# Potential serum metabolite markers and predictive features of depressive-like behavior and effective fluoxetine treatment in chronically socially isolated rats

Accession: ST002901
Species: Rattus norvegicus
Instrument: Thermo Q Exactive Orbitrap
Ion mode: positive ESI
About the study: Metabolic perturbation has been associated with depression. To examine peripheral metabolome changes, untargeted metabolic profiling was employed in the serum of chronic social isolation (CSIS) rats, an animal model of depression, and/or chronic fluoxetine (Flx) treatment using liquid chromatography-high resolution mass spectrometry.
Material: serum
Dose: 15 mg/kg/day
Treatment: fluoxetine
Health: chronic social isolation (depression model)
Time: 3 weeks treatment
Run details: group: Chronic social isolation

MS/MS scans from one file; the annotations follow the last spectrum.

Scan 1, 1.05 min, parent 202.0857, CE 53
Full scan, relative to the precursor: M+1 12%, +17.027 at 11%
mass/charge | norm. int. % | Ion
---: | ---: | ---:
95.0495 | 5 | C6H7O+
115.0546 | 14 | C9H7+ (loss of C3H5NO2)
116.0498 | 3 | 
119.0495 | 3 | 
128.0498 | 100 | C9H6N+ (loss of C3H6O2)
129.0450 | 7 | 
130.0653 | 4 | 
140.0500 | 4 | 
142.0654 | 5 | C10H8N+ (loss of C2H4O2)
143.0734 | 12 | C10H9N+•
146.0604 | 40 | C9H8NO+ (loss of C3H4O)
154.0658 | 4 | 
156.0813 | 78 | C11H10N+ (loss of CH2O2)
160.0762 | 3 | 
184.0762 | 70 | C12H10NO+ (loss of H2O)
202.0867 | 32 | precursor
Scan 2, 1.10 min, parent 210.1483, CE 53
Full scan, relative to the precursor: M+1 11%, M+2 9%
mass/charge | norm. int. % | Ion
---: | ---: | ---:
55.0547 | 8 | C4H7+
59.0496 | 100 | C3H7O+
67.0543 | 4 | 
79.0545 | 7 | C6H7+
80.0498 | 4 | C5H6N+
91.0544 | 8 | C7H7+
94.0655 | 19 | C6H8N+
95.0494 | 4 | C6H7O+
95.0732 | 6 | 
107.0859 | 6 | C8H11+
108.0810 | 23 | C7H10N+
109.0891 | 17 | 
110.0968 | 11 | C7H12N+
124.1125 | 29 | C8H14N+ (loss of C4H6O2)
134.0968 | 6 | C9H12N+ (loss of C3H8O2)
137.0842 | 13 | C8H11NO+•
152.1074 | 55 | C9H14NO+ (loss of C3H6O)
184.0158 | 3 | 
192.1391 | 5 | C12H18NO+ (loss of H2O)
210.1497 | 29 | precursor
Scan 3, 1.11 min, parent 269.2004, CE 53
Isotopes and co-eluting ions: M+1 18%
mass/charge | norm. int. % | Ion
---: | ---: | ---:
66.0467 | 4 | 
80.0497 | 12 | C5H6N+
81.0575 | 7 | 
91.9904 | 4 | 
93.0575 | 31 | C6H7N+•
107.0607 | 60 | C6H7N2+
108.0688 | 6 | 
118.0523 | 4 | 
166.0658 | 7 | 
167.0737 | 11 | C12H9N+•
168.0821 | 5 | C12H10N+
182.0842 | 4 | 
183.0919 | 16 | C12H11N2+ (loss of C6H14)
184.1000 | 100 | C12H12N2+•
185.1079 | 16 | C12H13N2+ (loss of C6H12)
269.2002 | 15 | precursor
Scan 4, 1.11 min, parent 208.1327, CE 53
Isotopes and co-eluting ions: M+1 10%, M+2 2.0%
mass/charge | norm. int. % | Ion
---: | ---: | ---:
59.9332 | 4 | 
79.0545 | 23 | C6H7+
91.0542 | 9 | C7H7+
91.9515 | 7 | 
92.0498 | 7 | C6H6N+
95.0493 | 7 | C6H7O+
106.0654 | 34 | C7H8N+
107.0732 | 11 | C7H9N+•
110.0604 | 6 | C6H8NO+ (loss of C6H10O)
118.0653 | 10 | C8H8N+ (loss of C4H10O2)
119.0733 | 100 | C8H9N+•
120.0810 | 11 | C8H10N+ (loss of C4H8O2)
122.0972 | 9 | C8H12N+ (loss of C4H6O2)
132.0813 | 10 | C9H10N+ (loss of C3H8O2)
162.1281 | 42 | C11H16N+ (loss of CH2O2)
190.1231 | 54 | C12H16NO+ (loss of H2O)
208.1336 | 44 | precursor
Scan 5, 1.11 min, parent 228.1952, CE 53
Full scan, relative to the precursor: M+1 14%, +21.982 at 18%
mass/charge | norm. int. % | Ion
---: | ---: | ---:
55.0547 | 67 | C4H7+
56.9195 | 22 | 
67.0546 | 100 | C5H7+
79.0546 | 20 | C6H7+
81.0701 | 71 | C6H9+
83.0861 | 33 | C6H11+
95.0859 | 99 | C7H11+
109.1016 | 38 | C8H13+
175.1489 | 25 | C13H19+ (loss of 2 H2O + NH3)
186.0184 | 25 | 
Scan 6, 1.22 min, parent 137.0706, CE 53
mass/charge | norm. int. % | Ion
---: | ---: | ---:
53.8939 | 12 | 
68.0503 | 18 | C4H6N+ (loss of C3H3NO)
91.0545 | 30 | 
93.0702 | 28 | 
95.0495 | 18 | C6H7O+ (loss of CH2N2)
95.0607 | 100 | C5H7N2+ (loss of C2H2O)
96.0448 | 20 | C5H6NO+ (loss of C2H3N)
120.0814 | 35 | 
137.0714 | 61 | precursor
Scan 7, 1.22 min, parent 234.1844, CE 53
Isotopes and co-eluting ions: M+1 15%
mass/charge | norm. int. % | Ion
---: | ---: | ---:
57.0703 | 17 | C4H9+
58.0131 | 1 | 
91.0546 | 8 | C7H7+
93.0696 | 2 | C7H9+
95.0494 | 3 | C6H7O+
105.1266 | 1 | 
106.0655 | 2 | C7H8N+
107.0494 | 8 | C7H7O+
115.0546 | 8 | C9H7+
117.0704 | 9 | C9H9+
119.0495 | 2 | C8H7O+
119.0860 | 2 | C9H11+
121.0650 | 3 | C8H9O+
132.0814 | 2 | C9H10N+
134.0607 | 2 | C8H8NO+
135.0686 | 2 | C8H9NO+•
135.0806 | 4 | C9H11O+ (loss of C6H13N)
136.9912 | 1 | 
148.0765 | 3 | C9H10NO+ (loss of C6H14)
149.0841 | 3 | C9H11NO+•
149.0958 | 2 | C10H13O+ (loss of C5H11N)
160.0766 | 2 | 
160.1127 | 1 | C11H14N+ (loss of C4H10O)
162.0916 | 8 | C10H12NO+ (loss of C5H12)
176.1075 | 2 | C11H14NO+ (loss of C4H10)
178.1231 | 15 | C11H16NO+ (loss of C4H8)
185.8356 | 1 | 
187.2258 | 1 | 
188.1078 | 2 | 
202.1226 | 2 | 
204.1390 | 4 | C13H18NO+ (loss of C2H6)
218.1545 | 6 | C14H20NO+ (loss of CH4)
234.1857 | 100 | precursor
Scan 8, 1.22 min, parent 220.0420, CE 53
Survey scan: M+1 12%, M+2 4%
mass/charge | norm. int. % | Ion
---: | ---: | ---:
56.0499 | 3 | 
91.0545 | 3 | 
95.0495 | 6 | C6H7O+
116.0622 | 7 | 
119.0495 | 5 | C8H7O+
128.0498 | 100 | C9H6N+ (loss of C2H4O2S)
129.0452 | 10 | 
146.0605 | 68 | C9H8NO+ (loss of C2H2OS)
161.0300 | 10 | C9H7NS+•
174.0377 | 89 | C10H8NS+ (loss of CH2O2)
202.0325 | 17 | C11H8NOS+ (loss of H2O)
220.0433 | 29 | precursor
Scan 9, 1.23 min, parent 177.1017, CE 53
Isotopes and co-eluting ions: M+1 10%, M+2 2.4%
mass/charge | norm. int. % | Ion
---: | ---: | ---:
70.0655 | 28 | C4H8N+
71.0225 | 5 | 
80.0497 | 95 | C5H6N+ (loss of C5H7NO)
82.1010 | 5 | 
83.9361 | 6 | 
93.0576 | 12 | C6H7N+•
94.0655 | 7 | C6H8N+ (loss of C4H5NO)
98.0603 | 10 | C5H8NO+ (loss of C5H5N)
106.0655 | 7 | C7H8N+ (loss of C3H5NO)
115.0545 | 11 | C9H7+ (loss of CH6N2O)
117.0577 | 16 | C8H7N+•
118.0656 | 8 | C8H8N+ (loss of C2H5NO)
120.0818 | 9 | C8H10N+ (loss of C2H3NO)
130.0656 | 11 | C9H8N+ (loss of CH5NO)
132.0812 | 24 | C9H10N+ (loss of CH3NO)
141.0702 | 7 | 
159.0920 | 16 | C10H11N2+ (loss of H2O)
177.1029 | 100 | precursor
Scan 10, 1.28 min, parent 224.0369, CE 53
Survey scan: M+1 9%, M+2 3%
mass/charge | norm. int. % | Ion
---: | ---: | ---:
66.0467 | 8 | 
67.0547 | 8 | C5H7+
89.0388 | 17 | C7H5+
90.0467 | 33 | C7H6+•
91.0547 | 5 | C7H7+
91.9523 | 3 | 
95.0498 | 8 | C6H7O+
103.0419 | 6 | 
104.0498 | 9 | C7H6N+
108.0811 | 4 | C7H10N+
116.0498 | 13 | C8H6N+
117.0577 | 95 | C8H7N+•
121.0112 | 16 | C7H5S+
125.0158 | 15 | 
130.0655 | 7 | C9H8N+ (loss of CH2O3S)
132.0451 | 7 | C8H6NO+ (loss of C2H4O2S)
145.0527 | 12 | C9H7NO+•
146.0620 | 3 | 
148.0220 | 33 | C8H6NS+ (loss of C2H4O3)
160.0401 | 15 | C9H6NO2+ (loss of CH4OS)
183.1023 | 17 | 
224.0382 | 100 | precursor
Scan 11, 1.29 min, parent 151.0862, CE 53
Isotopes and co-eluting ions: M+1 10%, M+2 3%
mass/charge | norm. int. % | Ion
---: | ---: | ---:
65.0388 | 13 | C5H5+ (loss of C3H6N2O)
82.0652 | 29 | C5H8N+ (loss of C3H3NO)
109.0763 | 100 | C6H9N2+ (loss of C2H2O)
110.0603 | 49 | C6H8NO+ (loss of C2H3N)
133.0754 | 11 | 
151.0871 | 67 | precursor
Scan 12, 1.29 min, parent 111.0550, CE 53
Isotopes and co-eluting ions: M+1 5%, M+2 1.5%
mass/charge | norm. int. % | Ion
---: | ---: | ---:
69.0451 | 85 | C3H5N2+ (loss of C2H2O)
79.1105 | 10 | 
82.0537 | 10 | 
91.9509 | 15 | 
93.0450 | 100 | C5H5N2+ (loss of H2O)
94.0160 | 9 | 
111.0555 | 91 | precursor
Scan 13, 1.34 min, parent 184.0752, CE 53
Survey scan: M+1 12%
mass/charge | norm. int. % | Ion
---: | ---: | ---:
128.0497 | 88 | C9H6N+ (loss of C3H4O)
146.0602 | 34 | C9H8NO+ (loss of C3H2)
156.0814 | 77 | C11H10N+ (loss of CO)
184.0764 | 100 | precursor
Scan 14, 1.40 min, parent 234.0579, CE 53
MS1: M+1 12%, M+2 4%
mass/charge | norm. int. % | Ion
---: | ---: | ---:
57.9877 | 7 | 
58.9955 | 100 | C2H3S+
86.9902 | 5 | C3H3OS+
95.0494 | 6 | C6H7O+
103.0545 | 31 | C8H7+
130.0656 | 54 | C9H8N+
173.0294 | 3 | 
188.0534 | 35 | C11H10NS+ (loss of CH2O2)
234.0590 | 39 | precursor
Scan 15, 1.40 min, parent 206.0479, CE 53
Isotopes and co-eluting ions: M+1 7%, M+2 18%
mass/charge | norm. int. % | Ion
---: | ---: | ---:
57.9876 | 4 | 
58.9955 | 100 | C2H3S+
86.9902 | 12 | C3H3OS+
100.0218 | 37 | C4H6NS+
102.0554 | 16 | C4H8NO2+
105.0008 | 10 | C3H5O2S+
128.0163 | 4 | 
146.0275 | 29 | C5H8NO2S+ (loss of C2H4O2)
160.0436 | 6 | C6H10NO2S+ (loss of CH2O2)
206.0488 | 7 | precursor
Scan 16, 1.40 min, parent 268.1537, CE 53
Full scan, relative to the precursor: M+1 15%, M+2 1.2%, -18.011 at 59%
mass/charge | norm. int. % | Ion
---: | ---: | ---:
56.0499 | 4 | C3H6N+
59.0497 | 22 | C3H7O+
67.0545 | 4 | C5H7+
79.0545 | 10 | C6H7+
80.0497 | 7 | C5H6N+
82.0652 | 6 | C5H8N+
83.0283 | 3 | 
84.0810 | 5 | C5H10N+
85.0843 | 3 | 
91.0542 | 4 | C7H7+
91.9498 | 4 | 
93.0579 | 4 | 
93.0701 | 4 | C7H9+
94.0656 | 8 | C6H8N+
95.0495 | 5 | C6H7O+
96.0447 | 4 | 
97.9147 | 3 | 
106.0653 | 16 | C7H8N+
107.0733 | 54 | C7H9N+•
108.0813 | 10 | C7H10N+
120.0812 | 20 | C8H10N+
121.0888 | 15 | C8H11N+•
122.0966 | 7 | C8H12N+
134.0965 | 11 | C9H12N+
135.1003 | 19 | 
152.0711 | 8 | C8H10NO2+
162.1117 | 3 | 
164.1073 | 3 | 
166.0867 | 100 | C9H12NO2+
168.1028 | 4 | 
194.0810 | 3 | 
198.9818 | 3 | 
210.1132 | 5 | C11H16NO3+ (loss of C3H6O)
240.1427 | 5 | 
250.1446 | 25 | C14H20NO3+ (loss of H2O)
Scan 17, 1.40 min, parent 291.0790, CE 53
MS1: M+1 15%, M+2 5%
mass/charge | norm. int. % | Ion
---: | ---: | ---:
56.0499 | 63 | C3H6N+
58.9954 | 12 | C2H3S+
84.0446 | 43 | C4H6NO+
88.0397 | 14 | C3H6NO2+
91.0547 | 4 | C7H7+
95.0498 | 5 | C6H7O+
128.0498 | 88 | C9H6N+
129.0451 | 8 | C8H5N2+
130.0502 | 15 | C5H8NO3+
130.0655 | 4 | 
146.0605 | 44 | C9H8NO+
162.0377 | 100 | C9H8NS+
291.0807 | 19 | precursor
Scan 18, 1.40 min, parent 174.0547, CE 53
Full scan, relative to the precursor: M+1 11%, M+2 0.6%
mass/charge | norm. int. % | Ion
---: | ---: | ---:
91.0543 | 4 | C7H7+ (loss of C3HNO2)
91.9498 | 3 | 
95.0495 | 9 | 
105.0452 | 4 | 
117.0575 | 3 | 
119.0496 | 6 | C8H7O+ (loss of C2HNO)
128.0498 | 83 | C9H6N+ (loss of CH2O2)
129.0450 | 13 | 
146.0605 | 100 | C9H8NO+ (loss of CO)
174.0554 | 29 | precursor

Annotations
1 (202.0857): Ion C12H12NO2+; neutral C12H11NO2, RDBE 8; structure open.
2 (210.1483): Ion formula C12H20NO2+; adduct and structure open.
3 (269.2004): [M+H]+ of C18H24N2: 6PPD, CC(C)CC(C)Nc1ccc(Nc2ccccc2)cc1. Class: Organonitrogen compounds.
Structure candidates for C18H24N2 [M+H]+, most likely first: 6PPD, CC(C)CC(C)Nc1ccc(Nc2ccccc2)cc1 (100%) | not listed (0%)
4 (208.1327): Ion formula C12H18NO2+; adduct and structure open. Class: Pyridines and derivatives.
5 (228.1952): Ion formula C13H26NO2+; adduct and structure open.
6 (137.0706): Ion formula C7H9N2O+; adduct and structure open.
7 (234.1844): C15H24NO+; most likely C15H23NO as [M+H]+. No structure assigned.
Structure candidates for C15H23NO [M+H]+, most likely first: 2,6-ditert-butyl-4-methanimidoylphenol, CC(C)(C)c1cc(C=N)cc(C(C)(C)C)c1O (14%) | not listed (86%)
8 (220.0420): Ion formula C11H10NO2S+; adduct and structure open.
9 (177.1017): Level 3: C10H12N2O | [M+H]+ | N-Formylnornicotine or isomer | O=CN1CCCC1c1cccnc1. (Pyridines and derivatives)
10 (224.0369): Tentative composition C10H10NO3S+.
Structure candidates for C10H9NO3S [M+H]+, most likely first: 2-methylsulfonyl-1H-indole-3-carbaldehyde, CS(=O)(=O)c1[nH]c2ccccc2c1C=O (33%) | 3-methylsulfonyl-1H-quinolin-4-one, CS(=O)(=O)c1c[nH]c2ccccc2c1=O (23%) | not listed (44%)
11 (151.0862): Ion formula C8H11N2O+; adduct and structure open.
12 (111.0550): C5H7N2O+; most likely C5H6N2O as [M+H]+. No structure assigned. Class: Organooxygen compounds.
Structure candidates for C5H6N2O [M+H]+, most likely first: 1-(1H-imidazol-5-yl)ethanone, CC(=O)c1cnc[nH]1 (16%) | 1-(1H-pyrazol-5-yl)ethanone, CC(=O)c1ccn[nH]1 (13%) | 1-(2H-imidazol-2-yl)ethanone, CC(=O)C1N=CC=N1 (6%) | not listed (65%)
13 (184.0752): Ion formula C12H10NO+; adduct and structure open.
14 (234.0579): C12H12NO2S+; most likely C12H11NO2S as [M+H]+. No structure assigned.
Structure candidates for C12H11NO2S [M+H]+, most likely first: O=C(O)C1CSC(C=Cc2ccccc2)=N1 (in silico) (11%) | not listed (89%)
15 (206.0479): C7H12NO4S+; most likely C7H11NO4S as [M+H]+. No structure assigned. Class: Carboxylic acids and derivatives.
Structure candidates for C7H11NO4S [M+H]+, most likely first: COC(=O)C1(C)NC(C(=O)O)CS1 (in silico) (13%) | COC(=O)C1CSC(CC(=O)O)N1 (5%) | not listed (82%)
16 (268.1537): Tentative composition C14H22NO4+. This ion alone may not settle the call.
17 (291.0790): Level 4: C14H14N2O3S | [M+H]+.
18 (174.0547): Ion formula C10H8NO2+; adduct and structure open.
